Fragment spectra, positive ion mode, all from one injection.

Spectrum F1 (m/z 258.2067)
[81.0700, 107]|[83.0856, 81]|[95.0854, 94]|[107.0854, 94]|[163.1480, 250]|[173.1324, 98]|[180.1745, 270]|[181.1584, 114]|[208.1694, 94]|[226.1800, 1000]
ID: Ion C14H28NO3+, likely [M+H]+ of C14H27NO3; structure open. tR 9.1 min.
Candidates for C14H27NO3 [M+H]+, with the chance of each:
  COC(=O)CCCCCCCCCCCC(N)=O (in silico), p=0.09
  14-amino-14-oxotetradecanoic acid, NC(=O)CCCCCCCCCCCCC(=O)O (in silico), p=0.03
  other, p=0.88

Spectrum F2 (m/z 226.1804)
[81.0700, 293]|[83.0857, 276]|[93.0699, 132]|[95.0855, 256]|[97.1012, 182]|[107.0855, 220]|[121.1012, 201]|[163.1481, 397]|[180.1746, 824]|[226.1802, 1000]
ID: Assigned ions: 180.1746 C12H22N+, 163.1481 C12H19+, 83.0857 C6H11+, 81.0700 C6H9+. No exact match. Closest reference: Brassylic acid, O=C(O)CCCCCCCCCCCC(=O)O ([M+H-H2O]+ 227.1642), shifted by -0.9840 (+HN -O). 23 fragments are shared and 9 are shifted. That gives C13H24NO2+. Probably O replaced by NH (such as acid to amide); the site is not known. The formula is firmer than the structure. Possibly an in-source product of F1. tR 9.1 min.

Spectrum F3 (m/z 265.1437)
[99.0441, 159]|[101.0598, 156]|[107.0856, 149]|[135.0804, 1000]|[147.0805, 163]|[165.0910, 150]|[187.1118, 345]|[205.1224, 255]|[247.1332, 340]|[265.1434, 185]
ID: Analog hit: Rupestonic acid | C=C(C(=O)O)C1CCC(C)C2CC(=O)C(C)=C2C1 | [M+H]+ | delta +15.9949 | +O. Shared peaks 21, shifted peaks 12. Ion C15H21O4+, neutral C15H20O4. The formula is firmer than the structure. tR 9.1 min.

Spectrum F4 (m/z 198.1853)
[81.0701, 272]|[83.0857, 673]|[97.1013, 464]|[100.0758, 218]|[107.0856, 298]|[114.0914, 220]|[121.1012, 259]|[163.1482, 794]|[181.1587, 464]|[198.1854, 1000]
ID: Composition C12H24NO+; not identified further. tR 9.1 min.

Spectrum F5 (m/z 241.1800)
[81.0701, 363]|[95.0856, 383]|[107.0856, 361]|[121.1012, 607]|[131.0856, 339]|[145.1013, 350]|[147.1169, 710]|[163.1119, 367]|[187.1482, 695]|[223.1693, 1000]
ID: Assigned ions: 223.1693 C14H23O2+, 147.1169 C11H15+. Ion C14H25O3+, likely [M+H]+ of C14H24O3; structure open. tR 9.1 min.

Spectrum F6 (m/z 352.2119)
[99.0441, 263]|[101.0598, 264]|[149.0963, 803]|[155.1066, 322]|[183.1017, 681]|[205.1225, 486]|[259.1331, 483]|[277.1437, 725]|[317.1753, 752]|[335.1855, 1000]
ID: Peaks explained: 335.1855 C19H27O5+, 317.1753 C19H25O4+, 277.1437 C16H21O4+, 259.1331 C16H19O3+, 205.1225 C13H17O2+, 183.1017 C10H15O3+. Ion C19H30NO5+, likely [M+NH4]+ of C19H26O5; structure open. tR 9.1 min.

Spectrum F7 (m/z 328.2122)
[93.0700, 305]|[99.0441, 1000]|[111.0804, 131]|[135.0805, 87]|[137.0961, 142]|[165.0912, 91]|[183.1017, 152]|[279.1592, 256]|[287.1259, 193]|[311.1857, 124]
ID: Ion C17H30NO5+, likely [M+NH4]+ of C17H26O5; structure open. tR 9.1 min.

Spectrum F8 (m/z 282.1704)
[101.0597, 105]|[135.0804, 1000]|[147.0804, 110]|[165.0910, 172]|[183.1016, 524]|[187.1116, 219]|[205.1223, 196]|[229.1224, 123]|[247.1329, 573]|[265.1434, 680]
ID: Assigned ions: 265.1434 C15H21O4+, 247.1329 C15H19O3+, 187.1116 C13H15O+, 183.1016 C10H15O3+. Ion C15H24NO4+, likely [M+NH4]+ of C15H20O4; structure open. tR 9.2 min.

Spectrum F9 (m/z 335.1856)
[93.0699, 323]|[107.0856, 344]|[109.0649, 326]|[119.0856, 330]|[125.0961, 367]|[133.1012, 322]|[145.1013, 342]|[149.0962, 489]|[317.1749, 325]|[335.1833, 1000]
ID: No confident match or formula. tR 9.2 min.

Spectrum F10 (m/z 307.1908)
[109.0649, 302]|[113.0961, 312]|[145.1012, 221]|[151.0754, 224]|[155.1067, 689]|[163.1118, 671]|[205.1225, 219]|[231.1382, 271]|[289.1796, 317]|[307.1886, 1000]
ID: No annotation. tR 9.2 min.

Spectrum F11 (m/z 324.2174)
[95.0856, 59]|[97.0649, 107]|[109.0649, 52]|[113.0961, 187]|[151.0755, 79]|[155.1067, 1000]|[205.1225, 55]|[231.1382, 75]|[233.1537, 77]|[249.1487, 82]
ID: Fragments: 249.1487 C15H21O3+, 233.1537 C15H21O2+, 155.1067 C9H15O2+, 151.0755 C9H11O2+, 113.0961 C7H13O+, 97.0649 C6H9O+. Composition C18H30NO4+; not identified further. tR 9.3 min.

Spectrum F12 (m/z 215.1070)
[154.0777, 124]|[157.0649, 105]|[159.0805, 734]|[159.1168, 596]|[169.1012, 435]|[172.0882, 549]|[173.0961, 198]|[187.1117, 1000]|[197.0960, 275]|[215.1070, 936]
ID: Composition C14H15O2+; not identified further. tR 9.3 min.

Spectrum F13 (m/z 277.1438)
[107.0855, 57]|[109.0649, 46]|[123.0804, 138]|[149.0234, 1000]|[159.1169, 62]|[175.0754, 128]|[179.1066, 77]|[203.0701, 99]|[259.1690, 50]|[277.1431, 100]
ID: Assigned ions: 175.0754 C11H11O2+, 149.0234 C8H5O3+. Composition C16H21O4+; not identified further. tR 9.3 min.

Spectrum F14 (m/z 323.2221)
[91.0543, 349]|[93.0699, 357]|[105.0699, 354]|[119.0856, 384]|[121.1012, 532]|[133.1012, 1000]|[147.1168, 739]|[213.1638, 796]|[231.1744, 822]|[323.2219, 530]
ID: Composition C19H31O4+; not identified further. tR 9.3 min.

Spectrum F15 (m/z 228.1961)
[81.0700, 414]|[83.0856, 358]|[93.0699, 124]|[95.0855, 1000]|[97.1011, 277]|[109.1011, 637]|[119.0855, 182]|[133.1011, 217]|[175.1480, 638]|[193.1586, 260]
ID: Composition C13H26NO2+; not identified further. tR 9.4 min.

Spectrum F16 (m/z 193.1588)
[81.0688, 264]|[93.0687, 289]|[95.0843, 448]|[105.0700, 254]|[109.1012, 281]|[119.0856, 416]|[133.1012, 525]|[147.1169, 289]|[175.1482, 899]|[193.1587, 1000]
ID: Main product ions: 175.1482 C13H19+, 147.1169 C11H15+, 119.0856 C9H11+. Composition C13H21O+; not identified further. Possibly formed in the source. tR 9.4 min.

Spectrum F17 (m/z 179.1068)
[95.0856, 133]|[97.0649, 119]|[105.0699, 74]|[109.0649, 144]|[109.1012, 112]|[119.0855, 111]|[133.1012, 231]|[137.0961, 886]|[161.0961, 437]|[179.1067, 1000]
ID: Composition C11H15O2+; not identified further. tR 9.4 min.

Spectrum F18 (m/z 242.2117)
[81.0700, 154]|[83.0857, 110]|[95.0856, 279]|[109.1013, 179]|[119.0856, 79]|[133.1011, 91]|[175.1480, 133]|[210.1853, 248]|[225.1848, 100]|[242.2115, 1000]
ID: Fragments: 210.1853 C13H24NO+, 109.1013 C8H13+, 95.0856 C7H11+. Composition C14H28NO2+; not identified further. tR 9.4 min.

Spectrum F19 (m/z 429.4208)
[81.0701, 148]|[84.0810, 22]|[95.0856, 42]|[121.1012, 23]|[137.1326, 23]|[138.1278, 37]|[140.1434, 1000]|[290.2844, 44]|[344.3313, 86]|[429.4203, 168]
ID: Peaks explained: 344.3313 C24H42N+, 290.2844 C20H36N+, 140.1434 C9H18N+, 95.0856 C7H11+, 81.0701 C6H9+. Composition C29H53N2+; not identified further. tR 9.4 min.

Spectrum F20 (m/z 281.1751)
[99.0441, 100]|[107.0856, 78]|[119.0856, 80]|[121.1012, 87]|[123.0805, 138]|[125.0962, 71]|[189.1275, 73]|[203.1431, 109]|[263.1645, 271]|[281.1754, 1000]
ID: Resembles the [M+H-H2O]+ spectrum of Dihydroartemisinin (CC1CCC2C(C)C(O)OC3OC4(C)CCC1C32OO4, m/z 267.1591); the precursor differs by +CH2. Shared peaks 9, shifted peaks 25. That gives C16H25O4+. The link is tentative. tR 9.4 min.

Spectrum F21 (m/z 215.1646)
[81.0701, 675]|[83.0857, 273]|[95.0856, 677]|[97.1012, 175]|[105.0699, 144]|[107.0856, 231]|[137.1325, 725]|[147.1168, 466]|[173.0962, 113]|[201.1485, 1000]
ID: Ion C12H23O3+, likely [M+H]+ of C12H22O3; structure open. tR 9.4 min.

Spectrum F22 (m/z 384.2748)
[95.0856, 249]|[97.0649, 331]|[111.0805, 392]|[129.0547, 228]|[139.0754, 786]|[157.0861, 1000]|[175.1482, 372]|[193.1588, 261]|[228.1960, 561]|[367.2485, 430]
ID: Composition C21H38NO5+; not identified further. tR 9.5 min.

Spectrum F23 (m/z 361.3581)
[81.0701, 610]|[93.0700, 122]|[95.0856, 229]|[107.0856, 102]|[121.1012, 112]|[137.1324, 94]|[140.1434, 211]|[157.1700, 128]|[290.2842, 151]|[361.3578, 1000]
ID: Ion C24H45N2+, likely [M+H]+ of C24H44N2; structure open. tR 9.5 min.
Candidates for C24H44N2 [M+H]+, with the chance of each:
  CC(C)=CCCC(C)=CCCC(C)=CCN(CC=C(C)C)CCCCN (in silico), p=0.21
  other, p=0.79

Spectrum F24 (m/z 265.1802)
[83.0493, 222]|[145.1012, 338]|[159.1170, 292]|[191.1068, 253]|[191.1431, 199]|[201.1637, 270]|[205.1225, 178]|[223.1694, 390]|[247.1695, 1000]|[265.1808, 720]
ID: Ion C16H25O3+, likely [M+H]+ of C16H24O3; structure open. tR 9.5 min.

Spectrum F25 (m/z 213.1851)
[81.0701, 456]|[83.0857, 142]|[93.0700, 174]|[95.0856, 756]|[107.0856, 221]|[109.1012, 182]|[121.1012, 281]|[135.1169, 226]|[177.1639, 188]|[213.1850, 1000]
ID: Ion C13H25O2+, likely [M+H]+ of C13H24O2; structure open. tR 9.5 min.

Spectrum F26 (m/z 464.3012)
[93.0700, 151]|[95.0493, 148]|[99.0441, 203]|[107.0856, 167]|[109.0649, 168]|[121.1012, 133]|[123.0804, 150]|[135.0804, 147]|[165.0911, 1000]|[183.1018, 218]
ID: Main product ions: 183.1018 C10H15O3+, 165.0911 C10H13O2+, 109.0649 C7H9O+, 107.0856 C8H11+, 99.0441 C5H7O2+, 93.0700 C7H9+. Composition C26H42NO6+; not identified further. tR 9.6 min.

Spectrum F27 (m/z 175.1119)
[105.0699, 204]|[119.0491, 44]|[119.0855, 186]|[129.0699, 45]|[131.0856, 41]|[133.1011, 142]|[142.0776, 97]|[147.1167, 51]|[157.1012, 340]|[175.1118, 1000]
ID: Assigned ions: 157.1012 C12H13+, 119.0855 C9H11+, 105.0699 C8H9+. Composition C12H15O+; not identified further. tR 9.6 min.

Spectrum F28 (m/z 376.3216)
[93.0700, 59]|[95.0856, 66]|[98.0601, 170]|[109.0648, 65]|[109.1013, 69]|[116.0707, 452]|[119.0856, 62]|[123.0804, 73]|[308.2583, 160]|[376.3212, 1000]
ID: Fragment formulas: 308.2583 C19H34NO2+, 116.0707 C5H10NO2+, 98.0601 C5H8NO+. Best ion formula, uncertain: C24H42NO2+. tR 9.6 min.

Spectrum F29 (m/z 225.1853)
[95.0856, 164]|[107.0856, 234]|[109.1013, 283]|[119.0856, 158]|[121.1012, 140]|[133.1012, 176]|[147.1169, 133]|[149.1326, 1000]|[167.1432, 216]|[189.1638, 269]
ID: Fragment formulas: 149.1326 C11H17+, 109.1013 C8H13+. Ion C14H25O2+, likely [M+H]+ of C14H24O2; structure open. tR 9.6 min.

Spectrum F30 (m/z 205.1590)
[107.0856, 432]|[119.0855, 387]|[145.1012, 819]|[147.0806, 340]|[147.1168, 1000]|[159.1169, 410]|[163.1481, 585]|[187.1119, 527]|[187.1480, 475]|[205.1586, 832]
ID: Composition C14H21O+; not identified further. tR 9.6 min.

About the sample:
Source given for the study: environmental samples
Acquired on: Q Exactive
Preparation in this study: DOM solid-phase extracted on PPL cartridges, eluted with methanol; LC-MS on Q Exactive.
This injection: material: seawater dissolved organic matter (PPL extract); extract: PPL solid-phase extraction, methanol; setting: water depth 12 m
Dataset: DOM - Patagonia Fjord
Keywords: DOM, non-targted metabolomics, Sea water, Patagonia
Repository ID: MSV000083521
